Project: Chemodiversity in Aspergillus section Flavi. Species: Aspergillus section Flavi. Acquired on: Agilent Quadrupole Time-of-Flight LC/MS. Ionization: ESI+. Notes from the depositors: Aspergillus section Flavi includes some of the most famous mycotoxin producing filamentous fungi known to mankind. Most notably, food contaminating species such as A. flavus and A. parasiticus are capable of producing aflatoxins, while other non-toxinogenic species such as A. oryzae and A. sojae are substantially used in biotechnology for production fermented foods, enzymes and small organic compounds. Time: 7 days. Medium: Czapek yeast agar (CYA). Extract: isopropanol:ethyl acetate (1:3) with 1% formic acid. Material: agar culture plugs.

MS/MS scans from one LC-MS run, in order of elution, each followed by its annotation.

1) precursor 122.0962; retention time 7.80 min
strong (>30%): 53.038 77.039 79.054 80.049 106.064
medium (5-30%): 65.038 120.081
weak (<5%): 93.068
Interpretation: Ion formula C8H12N+; adduct and structure open. (p = 1.00)

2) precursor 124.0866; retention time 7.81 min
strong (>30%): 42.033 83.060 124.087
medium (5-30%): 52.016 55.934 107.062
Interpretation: Ion formula C6H10N3+; adduct and structure open. (p = 1.00)

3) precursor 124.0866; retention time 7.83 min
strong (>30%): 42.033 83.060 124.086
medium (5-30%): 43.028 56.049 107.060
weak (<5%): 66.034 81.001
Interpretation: Ion formula C6H10N3+; adduct and structure open. (p = 1.00)

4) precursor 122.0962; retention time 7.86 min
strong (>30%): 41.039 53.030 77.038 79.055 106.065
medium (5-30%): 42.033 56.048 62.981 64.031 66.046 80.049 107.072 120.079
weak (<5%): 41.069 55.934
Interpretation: C8H12N+; most likely C8H11N as [M+H]+. No structure assigned. (p = 0.96).
Candidates for C8H11N [M+H]+, with the chance of each: 2,4,6-Trimethylpyridine, Cc1cc(C)nc(C)c1, p=0.17; N,N-Dimethylaniline, CN(C)c1ccccc1, p=0.16; N-methylbenzylamine, CNCc1ccccc1, p=0.08; 2,6-Xylidine, Cc1cccc(C)c1N, p=0.05; none of these, p=0.54

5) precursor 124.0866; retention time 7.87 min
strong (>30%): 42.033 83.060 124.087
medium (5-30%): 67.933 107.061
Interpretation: Ion formula C6H10N3+; adduct and structure open. (p = 1.00)

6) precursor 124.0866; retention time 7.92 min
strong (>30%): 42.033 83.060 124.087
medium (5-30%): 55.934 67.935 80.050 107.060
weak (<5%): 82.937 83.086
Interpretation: Ion formula C6H10N3+; adduct and structure open. (p = 1.00)

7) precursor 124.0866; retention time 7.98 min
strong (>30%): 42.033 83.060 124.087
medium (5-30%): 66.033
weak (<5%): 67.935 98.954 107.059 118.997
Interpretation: Ion formula C6H10N3+; adduct and structure open. (p = 1.00)

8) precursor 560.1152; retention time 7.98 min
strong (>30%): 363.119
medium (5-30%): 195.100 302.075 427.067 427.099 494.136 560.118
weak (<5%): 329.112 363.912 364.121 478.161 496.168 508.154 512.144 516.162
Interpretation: No confident match or formula.

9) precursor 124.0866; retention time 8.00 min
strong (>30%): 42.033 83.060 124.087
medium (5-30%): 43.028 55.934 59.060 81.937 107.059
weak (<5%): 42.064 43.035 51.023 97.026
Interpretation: Ion formula C6H10N3+; adduct and structure open. (p = 1.00)

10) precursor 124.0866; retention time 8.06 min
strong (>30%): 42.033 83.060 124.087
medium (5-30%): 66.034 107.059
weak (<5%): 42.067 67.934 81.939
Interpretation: Ion formula C6H10N3+; adduct and structure open. (p = 1.00)

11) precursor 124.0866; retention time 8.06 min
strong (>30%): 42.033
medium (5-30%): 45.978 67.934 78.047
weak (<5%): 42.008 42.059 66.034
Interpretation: C6H10N3+; most likely C6H9N3 as [M+H]+. No structure assigned. (p = 0.96).
Candidates for C6H9N3 [M+H]+, with the chance of each: 2,4,6-trimethyl-1,3,5-triazine, Cc1nc(C)nc(C)n1, p=0.18; 2-amino-4,6-dimethylpyrimidine, Cc1cc(C)nc(N)n1, p=0.05; Cyanomethine, Cc1cc(N)nc(C)n1, p=0.04; none of these, p=0.73

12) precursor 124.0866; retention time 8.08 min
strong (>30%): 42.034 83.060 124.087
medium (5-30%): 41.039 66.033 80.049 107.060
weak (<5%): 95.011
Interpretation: Ion formula C6H10N3+; adduct and structure open. (p = 1.00)

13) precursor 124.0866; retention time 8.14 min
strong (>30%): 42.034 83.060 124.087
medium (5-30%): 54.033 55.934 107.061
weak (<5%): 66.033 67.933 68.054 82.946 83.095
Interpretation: Ion formula C6H10N3+; adduct and structure open. (p = 1.00)

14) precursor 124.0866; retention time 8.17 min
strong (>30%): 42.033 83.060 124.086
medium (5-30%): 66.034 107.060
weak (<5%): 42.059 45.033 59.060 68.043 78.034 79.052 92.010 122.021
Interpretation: Ion formula C6H10N3+; adduct and structure open. (p = 1.00)

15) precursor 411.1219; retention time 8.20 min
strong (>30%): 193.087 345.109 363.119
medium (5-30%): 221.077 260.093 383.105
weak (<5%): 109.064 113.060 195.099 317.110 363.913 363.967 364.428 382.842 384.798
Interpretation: No annotation.

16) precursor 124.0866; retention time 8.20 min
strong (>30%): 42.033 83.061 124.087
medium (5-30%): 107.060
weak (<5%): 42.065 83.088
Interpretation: Ion formula C6H10N3+; adduct and structure open. (p = 1.00)

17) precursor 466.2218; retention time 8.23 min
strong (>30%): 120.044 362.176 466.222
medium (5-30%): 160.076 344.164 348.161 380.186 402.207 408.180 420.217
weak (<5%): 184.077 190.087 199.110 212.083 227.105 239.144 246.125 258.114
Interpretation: Ion formula C27H32NO6+; adduct and structure open. (p = 0.99).
Candidates for C27H33NO7 [M+H-H2O]+, with the chance of each: CC1(C)OC23CCC4(C)C(O)(CCC(CC(=O)c5ccccc5N)C4(C)C(=O)O)C2=CC(=O)C1O3, p=0.13; none of these, p=0.87

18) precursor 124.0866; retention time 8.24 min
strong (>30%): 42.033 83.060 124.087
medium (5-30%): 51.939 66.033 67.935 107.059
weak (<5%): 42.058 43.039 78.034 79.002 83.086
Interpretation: Ion formula C6H10N3+; adduct and structure open. (p = 1.00)

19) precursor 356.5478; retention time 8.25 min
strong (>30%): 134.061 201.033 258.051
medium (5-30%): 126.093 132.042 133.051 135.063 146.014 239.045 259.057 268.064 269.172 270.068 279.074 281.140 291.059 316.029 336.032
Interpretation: Unassigned.

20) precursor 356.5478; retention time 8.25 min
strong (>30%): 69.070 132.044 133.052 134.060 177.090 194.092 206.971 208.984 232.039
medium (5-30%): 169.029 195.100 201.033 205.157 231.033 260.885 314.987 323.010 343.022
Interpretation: Unknown.

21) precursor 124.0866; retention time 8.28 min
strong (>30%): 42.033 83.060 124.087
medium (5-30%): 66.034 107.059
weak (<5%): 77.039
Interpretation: Ion formula C6H10N3+; adduct and structure open. (p = 1.00)

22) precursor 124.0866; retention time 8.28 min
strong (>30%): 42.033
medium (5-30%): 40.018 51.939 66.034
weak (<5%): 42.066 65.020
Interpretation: C6H10N3+; most likely C6H9N3 as [M+H]+. No structure assigned. (p = 0.91).
Candidates for C6H9N3 [M+H]+, with the chance of each: 2-amino-4,6-dimethylpyrimidine, Cc1cc(C)nc(N)n1, p=0.28; 2,4,6-trimethyl-1,3,5-triazine, Cc1nc(C)nc(C)n1, p=0.04; none of these, p=0.68

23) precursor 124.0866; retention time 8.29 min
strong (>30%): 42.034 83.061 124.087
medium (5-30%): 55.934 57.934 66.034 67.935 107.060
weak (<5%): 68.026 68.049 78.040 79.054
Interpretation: Ion formula C6H10N3+; adduct and structure open. (p = 1.00)

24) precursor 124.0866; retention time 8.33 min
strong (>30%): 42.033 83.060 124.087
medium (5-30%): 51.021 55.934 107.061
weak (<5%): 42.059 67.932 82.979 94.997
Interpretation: Ion formula C6H10N3+; adduct and structure open. (p = 1.00)

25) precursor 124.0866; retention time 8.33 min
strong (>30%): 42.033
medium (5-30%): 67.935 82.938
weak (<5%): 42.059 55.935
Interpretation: C6H10N3+; most likely C6H9N3 as [M+H]+. No structure assigned. (p = 0.97).
Candidates for C6H9N3 [M+H]+, with the chance of each: 2,4,6-trimethyl-1,3,5-triazine, Cc1nc(C)nc(C)n1, p=0.18; 2-amino-4,6-dimethylpyrimidine, Cc1cc(C)nc(N)n1, p=0.05; Cyanomethine, Cc1cc(N)nc(C)n1, p=0.04; none of these, p=0.73

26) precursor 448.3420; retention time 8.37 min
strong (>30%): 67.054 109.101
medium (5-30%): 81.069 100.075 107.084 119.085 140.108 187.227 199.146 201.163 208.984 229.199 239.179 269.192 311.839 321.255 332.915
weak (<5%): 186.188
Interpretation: Ion formula C27H46NO4+; adduct and structure open. (p = 0.97)

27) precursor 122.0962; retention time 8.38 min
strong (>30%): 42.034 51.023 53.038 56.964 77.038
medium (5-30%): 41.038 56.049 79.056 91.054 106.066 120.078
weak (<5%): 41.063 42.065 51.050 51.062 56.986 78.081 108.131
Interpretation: Ion formula C8H12N+; adduct and structure open. (p = 1.00)

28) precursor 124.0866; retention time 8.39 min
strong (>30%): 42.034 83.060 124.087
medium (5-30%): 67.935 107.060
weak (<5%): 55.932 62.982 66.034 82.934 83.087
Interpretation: Ion formula C6H10N3+; adduct and structure open. (p = 1.00)

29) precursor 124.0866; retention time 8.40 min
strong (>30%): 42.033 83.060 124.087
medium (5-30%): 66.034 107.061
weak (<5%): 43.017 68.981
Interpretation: Ion formula C6H10N3+; adduct and structure open. (p = 1.00)
